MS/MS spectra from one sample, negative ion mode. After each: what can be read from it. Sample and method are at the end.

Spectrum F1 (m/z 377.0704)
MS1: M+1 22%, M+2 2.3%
253.124 (34)
297.114 (999) (C18H17O4- loss of SO3)
298.116 (101)
377.070 (713) (precursor)
Interpretation: Likely formula C18H18O7S ([M-H]-, ion C18H17O7S-). RT 9.5 min. Collision energy 30.
Possible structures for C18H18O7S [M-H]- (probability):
  Enterolactone 3''-sulfate, O=C1OCC(Cc2cccc(OS(=O)(=O)O)c2)C1Cc1cccc(O)c1 0.39
  Enterolactone 3'-sulfate, O=C1OCC(Cc2cccc(O)c2)C1Cc1cccc(OS(=O)(=O)O)c1 0.33
  not listed 0.28

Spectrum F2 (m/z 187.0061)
59.012 (21)
79.956 (188)
80.963 (81) (HO3S-)
99.924 (118)
100.924 (22)
101.003 (18)
107.049 (585) (C7H7O- loss of SO3)
108.052 (19)
115.075 (29)
116.927 (33)
117.927 (24)
125.096 (480)
126.099 (29)
142.086 (20)
143.069 (21)
169.086 (32)
187.006 (999) (precursor)
Interpretation: Likely formula C7H8O4S ([M-H]-, ion C7H7O4S-). Class: Organic sulfuric acids and derivatives. RT 7.9 min. Collision energy 30.
Possible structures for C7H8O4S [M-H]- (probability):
  o-cresol sulfate, Cc1ccccc1OS(=O)(=O)O 0.10
  p-Cresol sulfate, Cc1ccc(OS(=O)(=O)O)cc1 0.09
  (3-methylphenyl) hydrogen sulfate, Cc1cccc(OS(=O)(=O)O)c1 0.04
  not listed 0.77

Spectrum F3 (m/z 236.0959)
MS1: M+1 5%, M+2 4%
53.964 (22)
59.964 (21)
61.987 (244)
79.956 (459)
97.109 (24)
126.128 (97) (C8H16N-)
172.133 (230) (C9H18NO2- loss of O2S)
236.096 (999) (precursor)
Interpretation: Precursor ion composition C9H18NO4S-; no structure assigned. RT 9.6 min. Collision energy 30.

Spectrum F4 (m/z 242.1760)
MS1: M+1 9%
61.986 (14)
109.039 (30)
110.023 (123) (C5H4NO2-)
122.024 (14)
140.035 (12)
146.960 (64)
152.034 (20)
153.029 (18)
174.955 (60)
181.158 (155) (C12H21O- loss of CH3NO2)
200.056 (54)
224.166 (20)
225.149 (407) (C13H21O3- loss of NH3)
242.176 (999) (precursor)
Interpretation: Likely formula C13H25NO3 ([M-H]-, ion C13H24NO3-). Class: Fatty Acyls. RT 9.4 min. Collision energy 30.
Possible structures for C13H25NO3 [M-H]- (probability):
  13-amino-13-oxotridecanoic acid, NC(=O)CCCCCCCCCCCC(=O)O (in silico) 0.19
  not listed 0.81

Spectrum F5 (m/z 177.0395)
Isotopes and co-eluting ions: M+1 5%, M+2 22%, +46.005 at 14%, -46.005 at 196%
57.033 (145) (C3H5O-)
71.012 (175) (C3H3O2-)
83.120 (156)
87.007 (837) (C3H3O3- loss of C3H6O3)
97.894 (161)
99.007 (233) (C4H3O3- loss of C2H6O3)
116.016 (159)
129.018 (999) (C5H5O4- loss of CH4O2)
133.028 (154)
134.060 (811)
146.960 (201)
162.031 (240)
177.042 (334)
Interpretation: Ion formula C6H9O6-; adduct and structure open. RT 9.0 min. Collision energy 30.

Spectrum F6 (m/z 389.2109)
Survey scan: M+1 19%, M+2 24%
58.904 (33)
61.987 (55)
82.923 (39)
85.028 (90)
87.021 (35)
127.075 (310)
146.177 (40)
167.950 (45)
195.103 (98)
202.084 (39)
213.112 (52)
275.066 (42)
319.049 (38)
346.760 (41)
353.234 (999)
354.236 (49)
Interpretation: Unassigned. RT 11.0 min. Collision energy 30.

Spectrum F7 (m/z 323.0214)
71.079 (661)
96.040 (762)
154.946 (999) (C2H3O4S2-)
244.046 (844) (C10H14NO2S2- loss of HNO2S)
Interpretation: Dorzolamide, CCNC1CC(C)S(=O)(=O)c2sc(S(N)(=O)=O)cc21; C10H16N2O4S3, [M-H]-. No standard was run. RT 8.5 min. Collision energy 30.
Possible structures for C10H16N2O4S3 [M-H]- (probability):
  Dorzolamide, CCNC1CC(C)S(=O)(=O)c2sc(S(N)(=O)=O)cc21 0.96
  not listed 0.04

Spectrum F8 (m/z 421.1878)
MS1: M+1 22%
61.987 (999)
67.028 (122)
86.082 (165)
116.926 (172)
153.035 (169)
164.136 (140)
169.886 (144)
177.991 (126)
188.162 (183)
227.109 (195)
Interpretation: No confident match or formula. RT 10.8 min. Collision energy 30.

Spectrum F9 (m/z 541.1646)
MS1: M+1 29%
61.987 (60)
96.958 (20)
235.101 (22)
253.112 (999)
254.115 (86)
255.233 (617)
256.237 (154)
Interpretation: Not annotated. RT 11.4 min. Collision energy 30.

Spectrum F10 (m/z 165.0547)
59.012 (26)
66.033 (28)
72.008 (313)
75.007 (337) (C2H3O3- loss of C7H6)
85.028 (21)
89.023 (55) (C3H5O3- loss of C6H4)
93.033 (65) (C6H5O- loss of C3H4O2)
96.968 (23)
119.049 (31)
120.044 (30)
121.028 (221) (C7H5O2- loss of C2H4O)
121.064 (78) (C8H9O- loss of CO2)
122.060 (57)
123.055 (33)
129.018 (89)
136.015 (71)
136.997 (22)
137.024 (129) (C7H5O3- loss of C2H4)
137.033 (22)
147.044 (999) (C9H7O2- loss of H2O)
148.048 (275)
165.055 (431) (precursor)
Interpretation: Ion formula C9H9O3-; adduct and structure open. RT 11.5 min. Collision energy 30.

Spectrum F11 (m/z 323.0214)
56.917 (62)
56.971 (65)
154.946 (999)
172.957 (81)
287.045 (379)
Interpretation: Unassigned. RT 10.0 min. Collision energy 30.

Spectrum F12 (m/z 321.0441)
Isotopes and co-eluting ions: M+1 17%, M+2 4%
79.956 (130)
80.963 (46) (HO3S-)
119.049 (73) (C8H7O-)
121.028 (263) (C7H5O2-)
135.044 (64) (C8H7O2-)
241.087 (896) (C15H13O3- loss of SO3)
242.091 (89)
321.044 (999) (precursor)
Interpretation: Likely formula C15H14O6S ([M-H]-, ion C15H13O6S-). Class: Isoflavonoids. RT 9.1 min. Collision energy 30.
Possible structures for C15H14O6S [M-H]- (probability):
  O=S(=O)(O)Oc1ccc(C2COc3cc(O)ccc3C2)cc1 0.50
  O=S(=O)(O)Oc1ccc2c(c1)OCC(c1ccc(O)cc1)C2 (in silico) 0.03
  not listed 0.47

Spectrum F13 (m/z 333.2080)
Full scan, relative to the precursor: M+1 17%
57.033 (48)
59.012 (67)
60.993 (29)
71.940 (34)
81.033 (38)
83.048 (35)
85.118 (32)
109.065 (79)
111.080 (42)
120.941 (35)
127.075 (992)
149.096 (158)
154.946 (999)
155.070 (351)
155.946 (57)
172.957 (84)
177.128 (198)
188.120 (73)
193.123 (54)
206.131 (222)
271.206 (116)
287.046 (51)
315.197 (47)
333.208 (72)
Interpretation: Not annotated. RT 11.2 min. Collision energy 30.

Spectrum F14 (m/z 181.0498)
59.012 (441) (C2H3O2-)
71.012 (584) (C3H3O2-)
73.028 (250) (C3H5O2-)
85.028 (139) (C4H5O2- loss of C5H4O2)
87.007 (20)
89.023 (999) (C3H5O3- loss of C6H4O)
90.026 (21)
97.028 (51) (C5H5O2- loss of C4H4O2)
101.023 (809) (C4H5O3- loss of C5H4O)
103.039 (21)
112.984 (26)
113.023 (104) (C5H5O3- loss of C4H4O)
115.039 (80) (C5H7O3- loss of C4H2O)
119.034 (247)
131.034 (71) (C5H7O4- loss of C4H2)
138.055 (51)
149.044 (62)
163.060 (172)
166.026 (174)
181.050 (185) (precursor)
Interpretation: Ion formula C9H9O4-; adduct and structure open. RT 11.3 min. Collision energy 30.

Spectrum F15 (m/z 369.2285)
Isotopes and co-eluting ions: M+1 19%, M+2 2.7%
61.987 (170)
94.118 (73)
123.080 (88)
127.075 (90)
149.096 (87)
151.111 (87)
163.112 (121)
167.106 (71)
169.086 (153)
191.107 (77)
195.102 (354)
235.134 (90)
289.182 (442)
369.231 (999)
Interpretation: Not annotated. RT 9.4 min. Collision energy 30.

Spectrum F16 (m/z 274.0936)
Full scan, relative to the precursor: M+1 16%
71.012 (44) (C3H3O2-)
89.023 (999) (C3H5O3-)
100.039 (39)
116.927 (40)
117.927 (36)
177.902 (140)
232.083 (33)
274.093 (764) (precursor)
Interpretation: Likely formula C11H17NO7 ([M-H]-, ion C11H16NO7-). RT 8.9 min. Collision energy 30.
Possible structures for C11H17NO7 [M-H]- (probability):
  CC(O)=NC1C2OCC(O2)C(O)C1OC(C)C(=O)O 0.36
  CC(=O)NC1C2COC(O2)C(O)C1OC(C)C(=O)O 0.06
  not listed 0.58

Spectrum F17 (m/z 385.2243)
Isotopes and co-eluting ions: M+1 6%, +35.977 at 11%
57.033 (59) (C3H5O-)
59.012 (42) (C2H3O2-)
61.987 (52)
71.012 (118) (C3H3O2-)
75.007 (989) (C2H3O3-)
83.012 (36)
85.028 (999) (C4H5O2-)
87.007 (35)
95.012 (62) (C5H3O2-)
99.007 (31)
113.023 (530) (C5H5O3-)
129.018 (45) (C5H5O4-)
325.202 (49) (C18H29O5- loss of C2H4O2)
385.225 (469)
Interpretation: Likely formula C20H34O7 ([M-H]-, ion C20H33O7-). RT 11.5 min. Collision energy 30.

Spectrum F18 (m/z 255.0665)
135.007 (44)
149.023 (999) (C8H5O3-)
150.027 (57)
153.018 (75) (C7H5O4-)
255.067 (849) (precursor)
Interpretation: Ion formula C15H11O4-; adduct and structure open. Class: Isoflavonoids. RT 10.5 min. Collision energy 30.

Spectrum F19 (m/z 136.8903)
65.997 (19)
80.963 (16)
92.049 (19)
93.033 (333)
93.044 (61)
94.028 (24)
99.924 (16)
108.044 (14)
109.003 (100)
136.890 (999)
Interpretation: No annotation. RT 9.6 min. Collision energy 30.

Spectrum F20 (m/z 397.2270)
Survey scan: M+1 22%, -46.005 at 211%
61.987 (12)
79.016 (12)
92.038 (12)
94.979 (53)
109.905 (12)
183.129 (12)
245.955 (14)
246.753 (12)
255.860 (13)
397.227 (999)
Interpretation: Not annotated. RT 10.4 min. Collision energy 30.

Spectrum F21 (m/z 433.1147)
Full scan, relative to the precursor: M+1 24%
59.012 (43) (C2H3O2-)
71.012 (41) (C3H3O2-)
75.007 (31) (C2H3O3-)
85.028 (230) (C4H5O2-)
95.012 (84) (C5H3O2-)
99.007 (83) (C4H3O3-)
103.002 (27) (C3H3O4-)
113.023 (621) (C5H5O3-)
117.018 (77) (C4H5O4-)
175.023 (28) (C6H7O6-)
257.082 (999) (C15H13O4-)
258.085 (38)
Interpretation: Level 3: related to the [M-H]- ion of Chrysophanol glucuronide, Cc1cc(O)c2c(c1)C(=O)c1cccc(OC3OC(C(=O)O)C(O)C(O)C3O)c1C2=O, with +H4 (+4.0313 Da). That gives C21H22O10 ([M-H]-). Most simply four more hydrogens, position undetermined. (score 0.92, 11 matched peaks). RT 8.5 min. Collision energy 30.

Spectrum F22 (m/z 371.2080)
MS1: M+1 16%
57.033 (70) (C3H5O-)
59.012 (30)
71.012 (51) (C3H3O2-)
72.991 (40)
75.007 (999) (C2H3O3-)
82.952 (143)
85.028 (850) (C4H5O2-)
87.007 (64) (C3H3O3-)
95.012 (62) (C5H3O2-)
101.059 (32)
113.023 (448) (C5H5O3-)
120.899 (38)
129.018 (47) (C5H5O4-)
130.998 (70) (C4H3O5-)
371.209 (512)
Interpretation: Likely formula C19H32O7 ([M-H]-, ion C19H31O7-). RT 10.8 min. Collision energy 30.

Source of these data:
Species: Mus musculus
MS platform: Thermo Q Exactive Orbitrap
Sample: strain: C57BL/6; method: negative mode; time: day 21 after surgery; treatment: unilateral ischemia-reperfusion (UIR); material: kidney; chromatography: Reversed phase; ACQUITY UPLC® HSS T3 column
Study: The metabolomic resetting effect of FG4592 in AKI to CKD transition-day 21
